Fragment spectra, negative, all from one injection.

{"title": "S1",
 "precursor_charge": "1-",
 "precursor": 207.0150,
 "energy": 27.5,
 "ions": [[59.0138, 7, "C2H3O2-"], [71.0139, 2], [72.9932, 5, "C2HO3-"], [75.0088, 44, "C2H3O3-"], [88.9882, 2], [89.0245, 6, "C3H5O3-"], [117.0197, 2], [135.0302, 100, "C4H7O5-"], [136.0335, 4]]}
Assignment: Ion C6H7O8-, likely [M-H]- of C6H8O8; structure open. Estimated probability 1.00.
Chance of each structure for C6H8O8 [M-H]-: 3,4-dihydroxy-2-oxalooxybutanoic acid, O=C(O)C(=O)OC(C(=O)O)C(O)CO: 0.37; 2,3-dihydroxy-4-oxalooxybutanoic acid, O=C(O)C(=O)OCC(O)C(O)C(=O)O (in silico): 0.07; 2,4-dihydroxy-3-oxalooxybutanoic acid, O=C(O)C(=O)OC(CO)C(O)C(=O)O (in silico): 0.03; something else: 0.53

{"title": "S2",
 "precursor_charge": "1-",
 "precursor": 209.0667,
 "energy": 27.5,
 "ions": [[55.0188, 3, "C3H3O-"], [57.0345, 22, "C3H5O-"], [59.0138, 25, "C2H3O2-"], [71.0139, 21, "C3H3O2-"], [72.9930, 2], [73.0296, 4, "C3H5O2-"], [78.9591, 14], [83.0141, 6, "C4H3O2-"], [84.0218, 7], [85.0296, 72, "C4H5O2-"], [87.0089, 23, "C3H3O3-"], [89.0246, 8, "C3H5O3-"], [96.9604, 7], [96.9698, 5], [99.0090, 7, "C4H3O3-"], [101.0245, 7, "C4H5O3-"], [110.9855, 9], [111.0089, 9, "C5H3O3-"], [112.9883, 9, "C4HO4-"], [115.0040, 5, "C4H3O4-"], [129.0196, 44, "C5H5O4-"], [133.0145, 9, "C4H5O5-"], [135.0303, 5, "C4H7O5-"], [141.0197, 4, "C6H5O4-"], [142.9989, 35, "C5H3O5-"], [159.0301, 11, "C6H7O5-"], [173.0094, 10], [209.0668, 100, "C7H13O7- precursor"]]}
Assignment: Ion C7H13O7-, likely [M-H]- of C7H14O7; structure open. Estimated probability 0.95.
Chance of each structure for C7H14O7 [M-H]-: 2,4,5,6-tetrahydroxy-3-methoxyhexanoic acid, COC(C(O)C(=O)O)C(O)C(O)CO (in silico): 0.12; COC(CO)C(O)C(O)C(O)C(=O)O (in silico): 0.03; something else: 0.85

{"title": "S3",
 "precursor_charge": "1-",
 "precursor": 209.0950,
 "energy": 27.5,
 "ions": [[78.9591, 100, "O3P-"], [121.0297, 16], [124.0406, 3], [153.0324, 30, "C4H10O4P-"], [209.0949, 37, "C8H18O4P- precursor"]]}
Assignment: Ion C8H18O4P-, likely [M-H]- of C8H19O4P; structure open. Class: Organic phosphoric acids and derivatives. Estimated probability 0.95.
Chance of each structure for C8H19O4P [M-H]-: Di-n-butyl phosphate, CCCCOP(=O)(O)OCCCC: 0.35; bis(2-methylpropyl) hydrogen phosphate, CC(C)COP(=O)(O)OCC(C)C: 0.09; ditert-butyl hydrogen phosphate, CC(C)(C)OP(=O)(O)OC(C)(C)C: 0.04; something else: 0.52

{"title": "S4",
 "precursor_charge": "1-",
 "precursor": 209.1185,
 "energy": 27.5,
 "ions": [[57.0345, 3, "C3H5O-"], [59.0138, 100, "C2H3O2- acetate or sugar cross-ring ion"], [97.0661, 4, "C6H9O-"], [109.0661, 5, "C7H9O-"], [121.0297, 10], [124.0407, 2], [165.1288, 5, "C11H17O-"], [209.1184, 18, "C12H17O3- precursor"]]}
Assignment: [M-H]-, C12H18O3, CCC=CCC1C(=O)CCC1CC(=O)O, Jasmonic acid [level 2]. Class: Fatty Acyls. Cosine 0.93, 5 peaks.

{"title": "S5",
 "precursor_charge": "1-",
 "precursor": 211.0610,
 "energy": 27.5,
 "ions": [[123.0090, 9], [125.0247, 3], [137.0248, 2], [151.0039, 4], [152.0483, 2], [153.0195, 8, "C7H5O4-"], [181.0144, 75, "C8H5O5-"], [182.0178, 5], [196.0378, 100, "C9H8O5-•"], [197.0412, 7], [211.0612, 45, "C10H11O5- precursor"]]}
Assignment: The ion is C10H11O5-. Estimated probability 1.00.

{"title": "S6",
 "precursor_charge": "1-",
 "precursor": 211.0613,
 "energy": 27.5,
 "ions": [[59.0138, 6, "C2H3O2-"], [81.0346, 2], [109.0294, 2], [123.0091, 9], [123.0456, 2], [124.0409, 2], [125.0247, 3], [134.0377, 4], [136.0168, 11, "C7H4O3-•"], [137.0248, 5, "C7H5O3-"], [151.0042, 5], [151.0403, 18, "C8H7O3-"], [152.0114, 2], [152.0478, 3], [153.0195, 7, "C7H5O4-"], [181.0144, 76, "C8H5O5-"], [182.0178, 5], [196.0378, 100, "C9H8O5-•"], [197.0410, 7], [211.0613, 46, "C10H11O5- precursor"]]}
Assignment: The ion is C10H11O5-. Class: Organooxygen compounds. Estimated probability 1.00.

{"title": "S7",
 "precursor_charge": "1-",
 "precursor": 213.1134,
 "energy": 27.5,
 "ions": [[59.0137, 5, "C2H3O2-"], [61.9883, 14], [66.0349, 2], [69.0346, 7, "C4H5O-"], [71.0503, 93, "C4H7O-"], [72.0536, 4], [78.9594, 2], [85.0298, 3], [87.0089, 4, "C3H3O3-"], [97.0297, 11, "C5H5O2-"], [97.0662, 9, "C6H9O-"], [99.9261, 2], [115.0403, 20, "C5H7O3-"], [115.0766, 19, "C6H11O2-"], [120.8990, 3], [125.0974, 6, "C8H13O-"], [126.0688, 2], [127.1131, 52, "C8H15O-"], [128.1163, 3], [141.0925, 4, "C8H13O2-"], [141.1287, 2], [143.1083, 2], [151.1128, 8, "C10H15O-"], [169.1236, 100, "C10H17O2-"], [170.1273, 8], [184.9019, 3], [194.9937, 3], [213.1135, 31, "C11H17O4- precursor"]]}
Assignment: The ion is C11H17O4-. Estimated probability 1.00.

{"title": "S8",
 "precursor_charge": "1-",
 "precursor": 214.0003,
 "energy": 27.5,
 "ions": [[57.9756, 28, "CNS-"], [59.0138, 2], [63.9624, 100], [64.9702, 90, "HO2S-"], [71.0138, 5, "C3H3O2-"], [79.9575, 13], [96.9425, 42, "HO2S2-"], [116.0506, 13, "C8H6N-"], [128.0355, 2], [144.0087, 8], [150.0383, 5, "C8H8NS-"], [166.0331, 22, "C8H8NOS-"], [171.0454, 3], [214.0000, 6, "C8H8NO2S2- precursor"]]}
Assignment: Ion C8H8NO2S2-; neutral C8H9NO2S2, RDBE 5; structure open.

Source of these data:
Species named by the depositors: Carica papaya
Mass spectrometer: Q Exactive
Data set: Reference metabolome of Carica papaya, several tissues, redundant spectra removed
